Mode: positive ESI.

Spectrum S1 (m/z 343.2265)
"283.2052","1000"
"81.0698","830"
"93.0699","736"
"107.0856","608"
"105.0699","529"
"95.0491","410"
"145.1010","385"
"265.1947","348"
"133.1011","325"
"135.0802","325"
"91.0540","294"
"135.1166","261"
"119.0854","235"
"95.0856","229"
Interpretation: Composition C22H31O3+; not identified further. RT = 8.2 min.
Fragment ions: 81.0698 C6H9+; 91.0540 C7H7+; 93.0699 C7H9+; 95.0491 C6H7O+; 95.0856 C7H11+; 105.0699 C8H9+; 107.0856 C8H11+; 119.0854 C9H11+; 133.1011 C10H13+; 135.0802 C9H11O+; 135.1166 C10H15+; 145.1010 C11H13+; 265.1947 C20H25+ (C2H6O3 lost); 283.2052 C20H27O+ (C2H4O2 lost)

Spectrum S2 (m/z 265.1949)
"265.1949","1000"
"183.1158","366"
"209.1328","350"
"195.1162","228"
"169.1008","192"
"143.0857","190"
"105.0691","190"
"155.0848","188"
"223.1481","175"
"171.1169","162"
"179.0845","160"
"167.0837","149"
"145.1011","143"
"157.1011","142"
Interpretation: Composition C20H25+; not identified further. RT = 8.2 min.
Fragment ions: 105.0691 C8H9+; 143.0857 C11H11+; 145.1011 C11H13+; 155.0848 C12H11+; 157.1011 C12H13+; 169.1008 C13H13+ (C7H12 lost); 171.1169 C13H15+ (C7H10 lost); 179.0845 C14H11+ (C6H14 lost); 183.1158 C14H15+ (C6H10 lost); 195.1162 C15H15+ (C5H10 lost); 209.1328 C16H17+ (C4H8 lost); 223.1481 C17H19+ (C3H6 lost); 265.1949 C20H25+ (precursor)

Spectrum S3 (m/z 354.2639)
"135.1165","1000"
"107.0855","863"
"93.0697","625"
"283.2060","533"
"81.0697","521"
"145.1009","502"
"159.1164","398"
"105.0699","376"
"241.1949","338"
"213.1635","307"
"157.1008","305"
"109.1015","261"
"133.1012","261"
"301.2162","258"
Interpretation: C20H36NO4+; most likely C20H32O4 as [M+NH4]+. No structure assigned. RT = 7.7 min.
Fragment ions: 81.0697 C6H9+; 93.0697 C7H9+; 105.0699 C8H9+; 107.0855 C8H11+; 109.1015 C8H13+; 133.1012 C10H13+; 135.1165 C10H15+; 145.1009 C11H13+; 157.1008 C12H13+; 159.1164 C12H15+; 241.1949 C18H25+; 283.2060 C20H27O+ (H9NO3 lost); 301.2162 C20H29O2+ (2 H2O + NH3 lost)

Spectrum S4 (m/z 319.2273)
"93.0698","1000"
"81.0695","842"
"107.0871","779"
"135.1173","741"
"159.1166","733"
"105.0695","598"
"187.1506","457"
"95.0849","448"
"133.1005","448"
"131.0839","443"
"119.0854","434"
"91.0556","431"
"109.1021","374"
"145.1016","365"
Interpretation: Composition C20H31O3+; not identified further. RT = 7.8 min.
Fragment ions: 81.0695 C6H9+; 93.0698 C7H9+; 95.0849 C7H11+; 105.0695 C8H9+; 109.1021 C8H13+; 119.0854 C9H11+; 133.1005 C10H13+; 135.1173 C10H15+; 145.1016 C11H13+; 159.1166 C12H15+

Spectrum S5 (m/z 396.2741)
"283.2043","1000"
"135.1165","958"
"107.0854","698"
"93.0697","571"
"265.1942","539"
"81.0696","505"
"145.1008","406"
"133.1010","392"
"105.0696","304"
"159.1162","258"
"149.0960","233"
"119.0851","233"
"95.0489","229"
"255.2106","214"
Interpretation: C22H38NO5+; most likely C22H34O5 as [M+NH4]+. No structure assigned. Class: Prenol lipids. RT = 8.2 min.
Fragment ions: 81.0696 C6H9+; 93.0697 C7H9+; 95.0489 C6H7O+; 105.0696 C8H9+; 107.0854 C8H11+; 119.0851 C9H11+; 133.1010 C10H13+; 135.1165 C10H15+; 145.1008 C11H13+; 149.0960 C10H13O+; 159.1162 C12H15+; 255.2106 C19H27+; 265.1942 C20H25+; 283.2043 C20H27O+

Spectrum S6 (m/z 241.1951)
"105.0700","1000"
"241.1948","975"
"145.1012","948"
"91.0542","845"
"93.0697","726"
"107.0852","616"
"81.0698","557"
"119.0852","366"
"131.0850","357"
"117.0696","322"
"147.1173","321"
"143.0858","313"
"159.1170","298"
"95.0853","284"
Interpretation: Composition C18H25+; not identified further. RT = 7.7 min.
Fragment ions: 81.0698 C6H9+; 91.0542 C7H7+; 93.0697 C7H9+; 95.0853 C7H11+; 105.0700 C8H9+; 107.0852 C8H11+; 117.0696 C9H9+; 119.0852 C9H11+; 131.0850 C10H11+; 143.0858 C11H11+ (C7H14 lost); 145.1012 C11H13+ (C7H12 lost); 147.1173 C11H15+ (C7H10 lost); 159.1170 C12H15+ (C6H10 lost); 241.1948 C18H25+ (precursor)

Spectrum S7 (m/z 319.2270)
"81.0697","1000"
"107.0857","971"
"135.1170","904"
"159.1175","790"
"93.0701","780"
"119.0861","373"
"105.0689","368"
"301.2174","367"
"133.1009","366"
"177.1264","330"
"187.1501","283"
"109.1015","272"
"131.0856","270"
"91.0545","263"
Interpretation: Composition C20H31O3+; not identified further. RT = 7.7 min.
Fragment ions: 81.0697 C6H9+; 91.0545 C7H7+; 93.0701 C7H9+; 105.0689 C8H9+; 107.0857 C8H11+; 109.1015 C8H13+; 119.0861 C9H11+; 131.0856 C10H11+; 133.1009 C10H13+; 135.1170 C10H15+; 159.1175 C12H15+; 177.1264 C12H17O+; 301.2174 C20H29O2+ (H2O lost)

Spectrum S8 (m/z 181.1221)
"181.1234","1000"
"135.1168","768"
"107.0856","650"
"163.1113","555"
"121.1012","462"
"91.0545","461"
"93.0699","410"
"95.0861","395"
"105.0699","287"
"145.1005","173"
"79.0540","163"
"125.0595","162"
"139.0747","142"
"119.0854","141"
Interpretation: [M+H]+ of C11H16O2. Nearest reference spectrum Dihydroactinidiolide, CC1(C)CCCC2(C)OC(=O)C=C12; the fit is partial, so an isomer is as likely. Class: Organoheterocyclic compounds / Benzofurans. RT = 8.0 min.
Fragment ions: 79.0540 C6H7+; 91.0545 C7H7+ (C4H10O2 lost); 93.0699 C7H9+ (C4H8O2 lost); 95.0861 C7H11+ (C4H6O2 lost); 105.0699 C8H9+ (C3H8O2 lost); 107.0856 C8H11+ (C3H6O2 lost); 119.0854 C9H11+ (C2H6O2 lost); 121.1012 C9H13+ (C2H4O2 lost); 125.0595 C7H9O2+ (C4H8 lost); 135.1168 C10H15+ (CH2O2 lost); 139.0747 C8H11O2+ (C3H6 lost); 145.1005 C11H13+ (2 H2O lost); 163.1113 C11H15O+ (H2O lost); 181.1234 C11H17O2+ (precursor)

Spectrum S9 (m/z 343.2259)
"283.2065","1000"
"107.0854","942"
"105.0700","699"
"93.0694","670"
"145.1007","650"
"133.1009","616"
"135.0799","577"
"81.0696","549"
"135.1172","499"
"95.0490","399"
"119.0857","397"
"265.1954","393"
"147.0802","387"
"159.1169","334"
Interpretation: Composition C22H31O3+; not identified further. RT = 8.2 min.
Fragment ions: 81.0696 C6H9+; 93.0694 C7H9+; 95.0490 C6H7O+; 105.0700 C8H9+; 107.0854 C8H11+; 119.0857 C9H11+; 133.1009 C10H13+; 135.0799 C9H11O+; 135.1172 C10H15+; 145.1007 C11H13+; 147.0802 C10H11O+; 159.1169 C12H15+; 265.1954 C20H25+ (C2H6O3 lost); 283.2065 C20H27O+ (C2H4O2 lost)

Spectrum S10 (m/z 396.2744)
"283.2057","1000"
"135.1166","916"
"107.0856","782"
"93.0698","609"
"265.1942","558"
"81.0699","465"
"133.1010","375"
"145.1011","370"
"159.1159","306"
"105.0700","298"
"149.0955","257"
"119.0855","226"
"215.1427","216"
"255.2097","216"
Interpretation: C22H38NO5+; most likely C22H34O5 as [M+NH4]+. No structure assigned. Class: Prenol lipids. RT = 8.2 min.
Fragment ions: 81.0699 C6H9+; 93.0698 C7H9+; 105.0700 C8H9+; 107.0856 C8H11+; 119.0855 C9H11+; 133.1010 C10H13+; 135.1166 C10H15+; 145.1011 C11H13+; 149.0955 C10H13O+; 159.1159 C12H15+; 215.1427 C15H19O+; 255.2097 C19H27+; 265.1942 C20H25+; 283.2057 C20H27O+

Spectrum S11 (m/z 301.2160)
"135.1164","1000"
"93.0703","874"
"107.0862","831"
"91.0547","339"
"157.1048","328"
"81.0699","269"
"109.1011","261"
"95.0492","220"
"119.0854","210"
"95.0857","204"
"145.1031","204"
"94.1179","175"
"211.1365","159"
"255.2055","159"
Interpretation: Composition C20H29O2+; not identified further. RT = 7.5 min.
Fragment ions: 81.0699 C6H9+; 91.0547 C7H7+; 93.0703 C7H9+; 95.0492 C6H7O+; 95.0857 C7H11+; 107.0862 C8H11+; 109.1011 C8H13+; 119.0854 C9H11+; 135.1164 C10H15+

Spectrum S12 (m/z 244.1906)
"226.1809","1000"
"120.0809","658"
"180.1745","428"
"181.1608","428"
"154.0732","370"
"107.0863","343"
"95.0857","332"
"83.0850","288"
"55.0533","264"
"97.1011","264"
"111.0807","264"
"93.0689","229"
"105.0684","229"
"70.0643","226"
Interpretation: C13H26NO3+; most likely C13H25NO3 as [M+H]+. No structure assigned. RT = 7.8 min.
Fragment ions: 55.0533 C4H7+; 70.0643 C4H8N+; 83.0850 C6H11+; 93.0689 C7H9+; 95.0857 C7H11+; 97.1011 C7H13+; 107.0863 C8H11+; 111.0807 C7H11O+; 120.0809 C8H10N+; 180.1745 C12H22N+ (CH2O2 + H2O lost); 226.1809 C13H24NO2+ (H2O lost)

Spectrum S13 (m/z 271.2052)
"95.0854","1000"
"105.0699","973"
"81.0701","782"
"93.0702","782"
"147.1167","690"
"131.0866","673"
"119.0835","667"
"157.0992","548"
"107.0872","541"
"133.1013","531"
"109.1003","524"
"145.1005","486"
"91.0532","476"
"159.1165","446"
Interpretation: Composition C19H27O+; not identified further. RT = 8.1 min.
Fragment ions: 81.0701 C6H9+; 91.0532 C7H7+; 93.0702 C7H9+; 95.0854 C7H11+; 105.0699 C8H9+; 109.1003 C8H13+; 131.0866 C10H11+; 133.1013 C10H13+; 145.1005 C11H13+; 147.1167 C11H15+; 159.1165 C12H15+

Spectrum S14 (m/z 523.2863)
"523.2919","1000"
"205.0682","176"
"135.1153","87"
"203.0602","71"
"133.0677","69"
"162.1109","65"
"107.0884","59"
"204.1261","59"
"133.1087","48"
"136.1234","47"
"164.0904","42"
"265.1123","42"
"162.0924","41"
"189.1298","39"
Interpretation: No confident match or formula. RT = 7.3 min

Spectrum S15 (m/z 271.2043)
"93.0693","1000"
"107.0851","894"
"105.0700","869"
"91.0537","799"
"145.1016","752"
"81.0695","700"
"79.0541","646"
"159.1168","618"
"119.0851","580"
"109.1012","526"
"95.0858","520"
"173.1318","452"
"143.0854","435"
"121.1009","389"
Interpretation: Composition C19H27O+; not identified further. RT = 8.1 min.
Fragment ions: 79.0541 C6H7+; 81.0695 C6H9+; 91.0537 C7H7+; 93.0693 C7H9+; 95.0858 C7H11+; 105.0700 C8H9+; 107.0851 C8H11+; 109.1012 C8H13+; 119.0851 C9H11+; 121.1009 C9H13+; 143.0854 C11H11+; 145.1016 C11H13+; 159.1168 C12H15+; 173.1318 C13H17+ (C6H10O lost)

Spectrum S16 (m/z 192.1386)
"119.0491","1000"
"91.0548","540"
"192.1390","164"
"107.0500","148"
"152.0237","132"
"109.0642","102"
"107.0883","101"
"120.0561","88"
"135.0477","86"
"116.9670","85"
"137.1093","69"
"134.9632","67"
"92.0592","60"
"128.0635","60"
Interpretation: Composition C12H18NO+; not identified further. Class: Benzene and substituted derivatives. RT = 8.1 min.
Fragment ions: 91.0548 C7H7+; 107.0500 C7H7O+ (C5H11N lost); 109.0642 C7H9O+ (C5H9N lost); 119.0491 C8H7O+ (C4H11N lost); 192.1390 C12H18NO+ (precursor)

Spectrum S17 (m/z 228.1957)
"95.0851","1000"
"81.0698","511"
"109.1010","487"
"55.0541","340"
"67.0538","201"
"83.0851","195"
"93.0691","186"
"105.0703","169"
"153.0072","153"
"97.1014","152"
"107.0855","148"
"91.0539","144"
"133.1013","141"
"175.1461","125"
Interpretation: Composition C13H26NO2+; not identified further. RT = 8.3 min.
Fragment ions: 55.0541 C4H7+; 67.0538 C5H7+; 81.0698 C6H9+; 83.0851 C6H11+; 91.0539 C7H7+; 93.0691 C7H9+; 95.0851 C7H11+; 97.1014 C7H13+; 105.0703 C8H9+; 107.0855 C8H11+; 109.1010 C8H13+; 133.1013 C10H13+ (C3H13NO2 lost)

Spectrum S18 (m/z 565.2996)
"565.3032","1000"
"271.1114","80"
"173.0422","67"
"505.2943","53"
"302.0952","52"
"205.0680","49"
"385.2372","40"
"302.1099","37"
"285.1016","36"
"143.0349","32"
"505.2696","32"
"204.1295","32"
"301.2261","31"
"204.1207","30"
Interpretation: Not annotated. RT = 7.8 min

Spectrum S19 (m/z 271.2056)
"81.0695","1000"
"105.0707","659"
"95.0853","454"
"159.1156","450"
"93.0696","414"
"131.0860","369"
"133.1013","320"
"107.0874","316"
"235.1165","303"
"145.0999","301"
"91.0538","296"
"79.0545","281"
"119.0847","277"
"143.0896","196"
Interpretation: Composition C19H27O+; not identified further. RT = 7.6 min.
Fragment ions: 79.0545 C6H7+; 81.0695 C6H9+; 91.0538 C7H7+; 93.0696 C7H9+; 95.0853 C7H11+; 105.0707 C8H9+; 119.0847 C9H11+; 131.0860 C10H11+; 133.1013 C10H13+; 145.0999 C11H13+; 159.1156 C12H15+

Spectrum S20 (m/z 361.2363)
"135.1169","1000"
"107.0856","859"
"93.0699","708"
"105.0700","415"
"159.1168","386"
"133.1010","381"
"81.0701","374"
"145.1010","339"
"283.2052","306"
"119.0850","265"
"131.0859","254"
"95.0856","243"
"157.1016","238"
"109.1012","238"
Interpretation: Composition C22H33O4+; not identified further. RT = 8.3 min.
Fragment ions: 81.0701 C6H9+; 93.0699 C7H9+; 95.0856 C7H11+; 105.0700 C8H9+; 107.0856 C8H11+; 109.1012 C8H13+; 119.0850 C9H11+; 131.0859 C10H11+; 133.1010 C10H13+; 135.1169 C10H15+; 145.1010 C11H13+; 157.1016 C12H13+; 159.1168 C12H15+; 283.2052 C20H27O+ (C2H6O3 lost)

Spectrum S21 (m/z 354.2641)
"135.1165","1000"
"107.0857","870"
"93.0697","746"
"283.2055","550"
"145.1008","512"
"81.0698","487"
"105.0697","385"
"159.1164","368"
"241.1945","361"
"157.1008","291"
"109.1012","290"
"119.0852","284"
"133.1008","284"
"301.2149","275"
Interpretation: C20H36NO4+; most likely C20H32O4 as [M+NH4]+. No structure assigned. RT = 7.7 min.
Fragment ions: 81.0698 C6H9+; 93.0697 C7H9+; 105.0697 C8H9+; 107.0857 C8H11+; 109.1012 C8H13+; 119.0852 C9H11+; 133.1008 C10H13+; 135.1165 C10H15+; 145.1008 C11H13+; 157.1008 C12H13+; 159.1164 C12H15+; 241.1945 C18H25+; 283.2055 C20H27O+ (H9NO3 lost); 301.2149 C20H29O2+ (2 H2O + NH3 lost)

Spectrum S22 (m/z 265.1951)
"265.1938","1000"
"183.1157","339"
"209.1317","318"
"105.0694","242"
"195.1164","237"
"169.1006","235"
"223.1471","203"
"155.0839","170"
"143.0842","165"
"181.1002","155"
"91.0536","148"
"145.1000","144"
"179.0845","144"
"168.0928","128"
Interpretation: Composition C20H25+; not identified further. RT = 8.2 min.
Fragment ions: 91.0536 C7H7+; 105.0694 C8H9+; 143.0842 C11H11+; 145.1000 C11H13+; 168.0928 C13H12+•; 169.1006 C13H13+ (C7H12 lost); 179.0845 C14H11+ (C6H14 lost); 181.1002 C14H13+ (C6H12 lost); 183.1157 C14H15+ (C6H10 lost); 195.1164 C15H15+ (C5H10 lost); 209.1317 C16H17+ (C4H8 lost); 223.1471 C17H19+ (C3H6 lost); 265.1938 C20H25+ (precursor)

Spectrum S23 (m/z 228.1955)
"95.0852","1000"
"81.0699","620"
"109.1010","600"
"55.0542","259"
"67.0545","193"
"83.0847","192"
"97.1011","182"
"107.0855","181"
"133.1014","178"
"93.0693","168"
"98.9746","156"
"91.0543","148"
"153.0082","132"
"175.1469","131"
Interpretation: Composition C13H26NO2+; not identified further. RT = 8.3 min.
Fragment ions: 55.0542 C4H7+; 67.0545 C5H7+; 81.0699 C6H9+; 83.0847 C6H11+; 91.0543 C7H7+; 93.0693 C7H9+; 95.0852 C7H11+; 97.1011 C7H13+; 107.0855 C8H11+; 109.1010 C8H13+; 133.1014 C10H13+ (C3H13NO2 lost); 175.1469 C13H19+ (2 H2O + NH3 lost)

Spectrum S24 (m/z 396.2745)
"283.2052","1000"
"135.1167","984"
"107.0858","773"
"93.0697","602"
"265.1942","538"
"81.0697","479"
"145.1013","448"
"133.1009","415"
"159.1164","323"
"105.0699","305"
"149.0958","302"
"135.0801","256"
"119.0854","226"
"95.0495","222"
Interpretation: C22H38NO5+; most likely C22H34O5 as [M+NH4]+. No structure assigned. Class: Prenol lipids. RT = 8.2 min.
Fragment ions: 81.0697 C6H9+; 93.0697 C7H9+; 95.0495 C6H7O+; 105.0699 C8H9+; 107.0858 C8H11+; 119.0854 C9H11+; 133.1009 C10H13+; 135.0801 C9H11O+; 135.1167 C10H15+; 145.1013 C11H13+; 149.0958 C10H13O+; 159.1164 C12H15+; 265.1942 C20H25+; 283.2052 C20H27O+

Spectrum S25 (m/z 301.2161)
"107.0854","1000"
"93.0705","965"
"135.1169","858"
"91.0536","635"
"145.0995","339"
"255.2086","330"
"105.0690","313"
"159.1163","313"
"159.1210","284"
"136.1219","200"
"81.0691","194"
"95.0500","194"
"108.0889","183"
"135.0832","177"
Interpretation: Composition C20H29O2+; not identified further. RT = 7.5 min.
Fragment ions: 81.0691 C6H9+; 91.0536 C7H7+; 93.0705 C7H9+; 95.0500 C6H7O+; 105.0690 C8H9+; 107.0854 C8H11+; 135.1169 C10H15+; 159.1163 C12H15+; 255.2086 C19H27+ (CH2O2 lost)
Possible structures for C20H28O2 [M+H]+ (probability): Norgesterone, C=CC1(O)CCC2C3CCC4=C(CCC(=O)C4)C3CCC21C 0.07; other 0.93

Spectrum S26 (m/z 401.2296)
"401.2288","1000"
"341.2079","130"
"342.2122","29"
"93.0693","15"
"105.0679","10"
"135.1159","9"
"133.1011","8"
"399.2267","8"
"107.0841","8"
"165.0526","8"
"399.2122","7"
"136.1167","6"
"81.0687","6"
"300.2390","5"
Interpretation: C22H34NaO5+; most likely C22H34O5 as [M+Na]+. No structure assigned. RT = 8.3 min.
Fragment ions: 81.0687 C6H9+; 93.0693 C7H9+; 133.1011 C10H13+; 135.1159 C10H15+; 165.0526 C7H10NaO3+; 341.2079 C20H30NaO3+ (C2H4O2 lost)

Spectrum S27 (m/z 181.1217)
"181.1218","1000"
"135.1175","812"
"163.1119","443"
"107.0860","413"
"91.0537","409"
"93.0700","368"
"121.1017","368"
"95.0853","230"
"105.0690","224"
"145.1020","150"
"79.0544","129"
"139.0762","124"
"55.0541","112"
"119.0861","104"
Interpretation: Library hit: Dihydroactinidiolide; C11H16O2; [M+H]+; CC1(C)CCCC2(C)OC(=O)C=C12. Compound class: Benzofurans. RT = 8.0 min.
Fragment ions: 55.0541 C4H7+; 79.0544 C6H7+; 91.0537 C7H7+ (C4H10O2 lost); 93.0700 C7H9+ (C4H8O2 lost); 95.0853 C7H11+ (C4H6O2 lost); 105.0690 C8H9+ (C3H8O2 lost); 107.0860 C8H11+ (C3H6O2 lost); 119.0861 C9H11+ (C2H6O2 lost); 121.1017 C9H13+ (C2H4O2 lost); 135.1175 C10H15+ (CH2O2 lost); 139.0762 C8H11O2+ (C3H6 lost); 145.1020 C11H13+ (2 H2O lost); 163.1119 C11H15O+ (H2O lost); 181.1218 C11H17O2+ (precursor)

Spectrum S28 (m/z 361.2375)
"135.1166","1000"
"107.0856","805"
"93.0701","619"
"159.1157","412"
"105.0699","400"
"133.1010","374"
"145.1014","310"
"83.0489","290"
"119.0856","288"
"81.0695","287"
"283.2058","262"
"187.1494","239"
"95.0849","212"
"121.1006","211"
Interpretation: Composition C22H33O4+; not identified further. RT = 8.3 min.
Fragment ions: 81.0695 C6H9+; 83.0489 C5H7O+; 93.0701 C7H9+; 95.0849 C7H11+; 105.0699 C8H9+; 107.0856 C8H11+; 119.0856 C9H11+; 121.1006 C9H13+; 133.1010 C10H13+; 135.1166 C10H15+; 145.1014 C11H13+; 159.1157 C12H15+; 187.1494 C14H19+; 283.2058 C20H27O+ (C2H6O3 lost)

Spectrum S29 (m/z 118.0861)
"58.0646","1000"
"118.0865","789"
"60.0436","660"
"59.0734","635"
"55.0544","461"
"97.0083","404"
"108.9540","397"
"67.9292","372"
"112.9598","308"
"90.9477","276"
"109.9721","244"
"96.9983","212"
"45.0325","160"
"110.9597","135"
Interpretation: Composition C5H12NO2+; not identified further. Class: Carboxylic acids and derivatives. RT = 7.9 min.
Fragment ions: 45.0325 C2H5O+ (C3H7NO lost); 55.0544 C4H7+ (CH5NO2 lost); 58.0646 C3H8N+ (C2H4O2 lost); 60.0436 C2H6NO+ (C3H6O lost); 118.0865 C5H12NO2+ (precursor)

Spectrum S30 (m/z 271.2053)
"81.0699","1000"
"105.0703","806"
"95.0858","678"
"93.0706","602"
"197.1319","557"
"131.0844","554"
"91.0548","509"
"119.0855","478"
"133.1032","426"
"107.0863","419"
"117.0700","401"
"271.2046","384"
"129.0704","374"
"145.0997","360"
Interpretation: Composition C19H27O+; not identified further. RT = 7.6 min.
Fragment ions: 81.0699 C6H9+; 91.0548 C7H7+; 93.0706 C7H9+; 95.0858 C7H11+; 105.0703 C8H9+; 107.0863 C8H11+; 117.0700 C9H9+; 119.0855 C9H11+; 129.0704 C10H9+; 131.0844 C10H11+; 197.1319 C15H17+ (C4H10O lost); 271.2046 C19H27O+ (precursor)

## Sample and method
Organism: Dictyotales
Acquired on: UHPLC-ESI-MS qTof
Preparation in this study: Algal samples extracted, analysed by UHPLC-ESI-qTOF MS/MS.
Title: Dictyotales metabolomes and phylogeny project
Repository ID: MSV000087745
